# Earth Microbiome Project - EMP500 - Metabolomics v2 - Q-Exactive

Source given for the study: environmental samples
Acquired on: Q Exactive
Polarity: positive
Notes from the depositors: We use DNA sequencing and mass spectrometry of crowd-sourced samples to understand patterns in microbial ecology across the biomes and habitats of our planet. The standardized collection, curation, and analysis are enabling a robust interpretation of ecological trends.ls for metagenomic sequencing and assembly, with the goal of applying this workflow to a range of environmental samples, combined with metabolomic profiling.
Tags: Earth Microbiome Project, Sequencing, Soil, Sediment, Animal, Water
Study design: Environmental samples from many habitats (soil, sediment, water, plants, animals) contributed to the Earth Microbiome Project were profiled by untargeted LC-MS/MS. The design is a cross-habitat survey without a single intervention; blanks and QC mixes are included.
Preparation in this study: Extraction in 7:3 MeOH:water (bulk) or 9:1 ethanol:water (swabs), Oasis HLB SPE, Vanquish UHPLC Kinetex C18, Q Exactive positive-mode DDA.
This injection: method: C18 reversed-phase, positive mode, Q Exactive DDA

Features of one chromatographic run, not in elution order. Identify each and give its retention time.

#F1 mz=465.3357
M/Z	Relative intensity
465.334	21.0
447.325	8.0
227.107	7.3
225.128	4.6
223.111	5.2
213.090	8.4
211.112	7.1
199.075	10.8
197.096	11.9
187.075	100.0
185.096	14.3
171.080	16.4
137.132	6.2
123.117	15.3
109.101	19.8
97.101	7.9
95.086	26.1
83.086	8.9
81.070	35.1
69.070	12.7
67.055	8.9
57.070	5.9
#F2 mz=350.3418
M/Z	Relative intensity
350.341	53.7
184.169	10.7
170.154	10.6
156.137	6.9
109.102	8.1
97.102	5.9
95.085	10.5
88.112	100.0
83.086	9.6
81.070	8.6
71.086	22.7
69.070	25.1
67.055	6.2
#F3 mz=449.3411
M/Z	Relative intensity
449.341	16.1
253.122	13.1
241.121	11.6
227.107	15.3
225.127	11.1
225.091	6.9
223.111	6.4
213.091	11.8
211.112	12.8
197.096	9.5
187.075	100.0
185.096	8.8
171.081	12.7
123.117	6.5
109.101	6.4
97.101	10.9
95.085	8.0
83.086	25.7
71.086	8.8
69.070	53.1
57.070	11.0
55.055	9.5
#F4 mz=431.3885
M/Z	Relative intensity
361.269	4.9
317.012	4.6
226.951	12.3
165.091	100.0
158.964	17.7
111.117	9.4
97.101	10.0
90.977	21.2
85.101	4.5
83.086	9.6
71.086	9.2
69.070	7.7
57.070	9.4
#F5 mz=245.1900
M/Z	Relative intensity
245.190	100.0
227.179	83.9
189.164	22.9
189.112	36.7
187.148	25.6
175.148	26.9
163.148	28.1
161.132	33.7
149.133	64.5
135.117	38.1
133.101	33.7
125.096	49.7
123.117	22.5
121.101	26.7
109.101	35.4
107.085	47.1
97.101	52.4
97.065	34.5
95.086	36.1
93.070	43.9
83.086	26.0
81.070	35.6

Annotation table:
F1 (465.3357): Ion formula C29H46NaO3+; adduct and structure open. This ion alone may not settle the call. Confidence 0.91. Eluted at 8.5 min.
Annotated peaks: m/z 465.334 C29H46NaO3+ (precursor); m/z 447.325 C29H44NaO2+ (H2O lost); m/z 227.107 C15H15O2+; m/z 225.128 C16H17O+; m/z 223.111 C16H15O+; m/z 213.090 C14H13O2+; m/z 211.112 C15H15O+; m/z 199.075 C13H11O2+; m/z 197.096 C14H13O+; m/z 187.075 C12H11O2+; m/z 185.096 C13H13O+; m/z 171.080 C12H11O+; m/z 137.132 C10H17+; m/z 123.117 C9H15+; m/z 109.101 C8H13+; m/z 97.101 C7H13+; m/z 95.086 C7H11+; m/z 83.086 C6H11+; m/z 81.070 C6H9+; m/z 69.070 C5H9+; m/z 67.055 C5H7+; m/z 57.070 C4H9+
F2 (350.3418): Tentative: *NCCCCC with * = one 18:2 acyl chain (C23H43NO, [M+H]+). The chain is known only by its carbons and double bonds. Eluted at 8.6 min.
Annotated peaks: m/z 350.341 C23H44NO+ (precursor); m/z 184.169 C11H22NO+; m/z 170.154 C10H20NO+; m/z 156.137 C9H18NO+; m/z 109.102 C8H13+; m/z 97.102 C7H13+; m/z 95.085 C7H11+; m/z 88.112 C5H14N+; m/z 83.086 C6H11+; m/z 81.070 C6H9+; m/z 71.086 C5H11+; m/z 69.070 C5H9+; m/z 67.055 C5H7+
F3 (449.3411): Ion formula probably C31H45O2+. Likely class: Prenol lipids. Eluted at 9.3 min.
Annotated peaks: m/z 449.341 C31H45O2+ (precursor); m/z 253.122 C17H17O2+; m/z 241.121 C16H17O2+; m/z 227.107 C15H15O2+; m/z 225.127 C16H17O+; m/z 225.091 C15H13O2+; m/z 223.111 C16H15O+; m/z 213.091 C14H13O2+; m/z 211.112 C15H15O+; m/z 197.096 C14H13O+; m/z 187.075 C12H11O2+; m/z 185.096 C13H13O+; m/z 171.081 C12H11O+; m/z 123.117 C9H15+; m/z 109.101 C8H13+; m/z 97.101 C7H13+; m/z 95.085 C7H11+; m/z 83.086 C6H11+; m/z 71.086 C5H11+; m/z 69.070 C5H9+; m/z 57.070 C4H9+; m/z 55.055 C4H7+
F4 (431.3885): [M+H]+ of C29H50O2: alpha-Tocopherol, Cc1c(C)c2c(c(C)c1O)CCC(C)(CCCC(C)CCCC(C)CCCC(C)C)O2, or an isomer much like it. Likely class: Prenol lipids. Eluted at 9.0 min.
Ranked candidates for C29H50O2 [M+H]+: alpha-Tocopherol, Cc1c(C)c2c(c(C)c1O)CCC(C)(CCCC(C)CCCC(C)CCCC(C)C)O2: 31%; COc1cc2c(c(C)c1C)OC(C)(CCCC(C)CCCC(C)CCCC(C)C)CC2: 3%; other: 66%
Annotated peaks: m/z 165.091 C10H13O2+; m/z 111.117 C8H15+; m/z 97.101 C7H13+; m/z 85.101 C6H13+; m/z 83.086 C6H11+; m/z 71.086 C5H11+; m/z 69.070 C5H9+; m/z 57.070 C4H9+
F5 (245.1900): Ion formula C17H25O+; adduct and structure open. Eluted at 8.2 min.
Annotated peaks: m/z 245.190 C17H25O+ (precursor); m/z 227.179 C17H23+ (H2O lost); m/z 189.164 C14H21+ (C3H4O lost); m/z 187.148 C14H19+ (C3H6O lost); m/z 175.148 C13H19+ (C4H6O lost); m/z 163.148 C12H19+ (C5H6O lost); m/z 161.132 C12H17+ (C5H8O lost); m/z 149.133 C11H17+ (C6H8O lost); m/z 135.117 C10H15+; m/z 133.101 C10H13+; m/z 125.096 C8H13O+; m/z 123.117 C9H15+; m/z 121.101 C9H13+; m/z 109.101 C8H13+; m/z 107.085 C8H11+; m/z 97.101 C7H13+; m/z 97.065 C6H9O+; m/z 95.086 C7H11+; m/z 93.070 C7H9+; m/z 83.086 C6H11+; m/z 81.070 C6H9+
